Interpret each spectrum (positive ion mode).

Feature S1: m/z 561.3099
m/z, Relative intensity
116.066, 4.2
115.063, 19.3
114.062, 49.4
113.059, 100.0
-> No annotation. RT 359 s.

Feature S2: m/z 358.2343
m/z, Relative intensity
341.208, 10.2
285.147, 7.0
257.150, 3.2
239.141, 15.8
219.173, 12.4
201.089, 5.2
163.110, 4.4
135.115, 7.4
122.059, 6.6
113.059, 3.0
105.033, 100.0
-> Ion formula C22H32NO3+; adduct and structure open. (p = 0.99). RT 373 s.
Peak formulas, by exact mass: 341.208 C22H29O3+ (loss of NH3) | 285.147 C18H21O3+ (loss of C4H11N) | 239.141 C17H19O+ (loss of C5H13NO2) | 219.173 C15H23O+ (loss of C7H9NO2) | 201.089 C13H13O2+ (loss of C9H19NO) | 163.110 C11H15O+ (loss of C11H17NO2) | 135.115 C10H15+ | 105.033 C7H5O+

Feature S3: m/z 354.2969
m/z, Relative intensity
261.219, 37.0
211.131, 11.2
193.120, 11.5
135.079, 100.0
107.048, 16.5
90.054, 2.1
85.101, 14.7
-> Ion C21H40NO3+, likely [M+NH4]+ of C21H36O3; structure open. (p = 0.98). RT 374 s.
Peak formulas, by exact mass: 261.219 C18H29O+ (loss of C3H11NO2) | 211.131 C12H19O3+ (loss of C9H21N) | 193.120 C12H17O2+ (loss of C9H23NO) | 135.079 C9H11O+ | 107.048 C7H7O+ | 85.101 C6H13+

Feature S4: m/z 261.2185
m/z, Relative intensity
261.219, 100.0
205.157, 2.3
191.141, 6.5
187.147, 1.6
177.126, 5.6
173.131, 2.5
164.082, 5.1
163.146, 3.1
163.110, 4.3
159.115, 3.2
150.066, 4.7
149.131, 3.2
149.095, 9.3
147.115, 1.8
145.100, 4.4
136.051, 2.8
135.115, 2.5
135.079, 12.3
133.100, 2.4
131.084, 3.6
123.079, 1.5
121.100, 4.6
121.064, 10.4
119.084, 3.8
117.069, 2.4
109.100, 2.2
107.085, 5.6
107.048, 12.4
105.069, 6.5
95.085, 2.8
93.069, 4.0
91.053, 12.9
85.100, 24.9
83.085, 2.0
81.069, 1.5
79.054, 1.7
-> Ion formula C18H29O+; adduct and structure open. (p = 1.00). RT 389 s.
Peak formulas, by exact mass: 261.219 precursor | 205.157 C14H21O+ (loss of C4H8) | 191.141 C13H19O+ (loss of C5H10) | 187.147 C14H19+ (loss of C4H10O) | 177.126 C12H17O+ (loss of C6H12) | 173.131 C13H17+ (loss of C5H12O) | 163.146 C12H19+ (loss of C6H10O) | 163.110 C11H15O+ (loss of C7H14) | 159.115 C12H15+ (loss of C6H14O) | 149.131 C11H17+ (loss of C7H12O) | 149.095 C10H13O+ (loss of C8H16) | 147.115 C11H15+ (loss of C7H14O) | 145.100 C11H13+ (loss of C7H16O) | 135.115 C10H15+ (loss of C8H14O) | 135.079 C9H11O+ (loss of C9H18) | 133.100 C10H13+ (loss of C8H16O) | 131.084 C10H11+ (loss of C8H18O) | 123.079 C8H11O+ (loss of C10H18) | 121.100 C9H13+ (loss of C9H16O) | 121.064 C8H9O+ (loss of C10H20) | 119.084 C9H11+ (loss of C9H18O) | 117.069 C9H9+ (loss of C9H20O) | 109.100 C8H13+ (loss of C10H16O) | 107.085 C8H11+ (loss of C10H18O) | 107.048 C7H7O+ (loss of C11H22) | 105.069 C8H9+ (loss of C10H20O) | 95.085 C7H11+ (loss of C11H18O) | 93.069 C7H9+ (loss of C11H20O) | 91.053 C7H7+ (loss of C11H22O) | 85.100 C6H13+ (loss of C12H16O) | 83.085 C6H11+ (loss of C12H18O) | 81.069 C6H9+ (loss of C12H20O) | 79.054 C6H7+ (loss of C12H22O)

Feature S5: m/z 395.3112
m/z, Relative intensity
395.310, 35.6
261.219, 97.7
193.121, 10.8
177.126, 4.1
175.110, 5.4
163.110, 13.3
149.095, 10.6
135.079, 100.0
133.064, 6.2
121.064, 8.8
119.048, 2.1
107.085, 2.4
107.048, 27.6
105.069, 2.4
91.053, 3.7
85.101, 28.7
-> Ion formula C24H43O4+; adduct and structure open. (p = 1.00). RT 395 s.
Peak formulas, by exact mass: 395.310 precursor | 261.219 C18H29O+ (loss of C6H14O3) | 193.121 C12H17O2+ | 177.126 C12H17O+ | 175.110 C12H15O+ | 163.110 C11H15O+ | 149.095 C10H13O+ | 135.079 C9H11O+ | 133.064 C9H9O+ | 121.064 C8H9O+ | 107.048 C7H7O+ | 85.101 C6H13+

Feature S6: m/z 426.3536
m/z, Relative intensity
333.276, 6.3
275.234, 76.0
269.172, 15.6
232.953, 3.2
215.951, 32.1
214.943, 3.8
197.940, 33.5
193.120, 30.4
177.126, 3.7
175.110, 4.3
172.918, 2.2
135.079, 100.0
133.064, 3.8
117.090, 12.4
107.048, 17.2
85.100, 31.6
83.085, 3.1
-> Ion C25H48NO4+, likely [M+NH4]+ of C25H44O4; structure open. Likely class: Benzene and substituted derivatives. (p = 0.98). RT 397 s.
Peak formulas, by exact mass: 333.276 C22H37O2+ (loss of C3H11NO2) | 269.172 C15H25O4+ (loss of C10H23N) | 193.120 C12H17O2+ | 175.110 C12H15O+ | 135.079 C9H11O+ | 117.090 C6H13O2+ | 107.048 C7H7O+ | 85.100 C6H13+

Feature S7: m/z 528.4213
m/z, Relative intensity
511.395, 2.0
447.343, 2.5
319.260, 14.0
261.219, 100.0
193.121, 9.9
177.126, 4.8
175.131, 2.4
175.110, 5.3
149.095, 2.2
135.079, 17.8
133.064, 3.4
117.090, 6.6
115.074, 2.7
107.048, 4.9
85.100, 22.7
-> Ion C30H58NO6+, likely [M+NH4]+ of C30H54O6; structure open. (p = 0.95). RT 414 s.
Peak formulas, by exact mass: 261.219 C18H29O+ | 193.121 C12H17O2+ | 177.126 C12H17O+ | 175.110 C12H15O+ | 135.079 C9H11O+ | 117.090 C6H13O2+ | 107.048 C7H7O+ | 85.100 C6H13+

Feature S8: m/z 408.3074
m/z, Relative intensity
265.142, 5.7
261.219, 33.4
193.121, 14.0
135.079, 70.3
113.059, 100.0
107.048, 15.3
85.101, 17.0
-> Ion formula C24H42NO4+; adduct and structure open. (p = 1.00). RT 418 s.
Peak formulas, by exact mass: 265.142 C15H21O4+ (loss of C9H21N) | 261.219 C18H29O+ (loss of C6H13NO3) | 193.121 C12H17O2+ | 135.079 C9H11O+ | 113.059 C6H9O2+ | 107.048 C7H7O+ | 85.101 C6H13+

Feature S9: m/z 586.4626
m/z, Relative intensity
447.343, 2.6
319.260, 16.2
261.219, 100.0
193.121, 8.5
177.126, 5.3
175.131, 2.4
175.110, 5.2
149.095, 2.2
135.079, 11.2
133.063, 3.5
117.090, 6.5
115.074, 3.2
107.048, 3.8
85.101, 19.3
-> Ion formula probably C33H64NO7+. (p = 0.51). RT 425 s.
Peak formulas, by exact mass: 319.260 C21H35O2+ | 261.219 C18H29O+ | 193.121 C12H17O2+ | 177.126 C12H17O+ | 175.110 C12H15O+ | 135.079 C9H11O+ | 117.090 C6H13O2+ | 85.101 C6H13+

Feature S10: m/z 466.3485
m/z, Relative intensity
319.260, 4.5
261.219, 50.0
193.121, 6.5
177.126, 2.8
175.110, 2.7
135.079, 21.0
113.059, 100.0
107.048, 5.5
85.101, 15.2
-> Ion formula C27H48NO5+; adduct and structure open. Likely class: Benzene and substituted derivatives. (p = 0.99). RT 427 s.
Peak formulas, by exact mass: 319.260 C21H35O2+ (loss of C6H13NO3) | 261.219 C18H29O+ | 193.121 C12H17O2+ | 135.079 C9H11O+ | 113.059 C6H9O2+ | 107.048 C7H7O+ | 85.101 C6H13+

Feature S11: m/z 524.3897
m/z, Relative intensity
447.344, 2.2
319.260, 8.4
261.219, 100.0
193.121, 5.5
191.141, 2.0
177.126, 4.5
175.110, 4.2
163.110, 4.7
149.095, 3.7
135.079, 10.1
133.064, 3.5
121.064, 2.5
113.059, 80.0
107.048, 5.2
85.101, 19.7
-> Ion formula C30H54NO6+; adduct and structure open. (p = 0.97). RT 437 s.
Peak formulas, by exact mass: 319.260 C21H35O2+ | 261.219 C18H29O+ | 193.121 C12H17O2+ | 177.126 C12H17O+ | 175.110 C12H15O+ | 163.110 C11H15O+ | 135.079 C9H11O+ | 113.059 C6H9O2+ | 107.048 C7H7O+ | 85.101 C6H13+

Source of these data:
Source: Homo sapiens
Mass spectrometer: Q Exactive
Study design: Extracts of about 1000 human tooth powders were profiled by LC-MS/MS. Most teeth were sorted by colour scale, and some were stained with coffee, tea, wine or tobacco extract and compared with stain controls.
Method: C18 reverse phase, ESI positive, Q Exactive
Material: tooth powder
Clinical group: no disease reported
Extract: methanol-water (1:1)
Title: phase2 1000 teeth
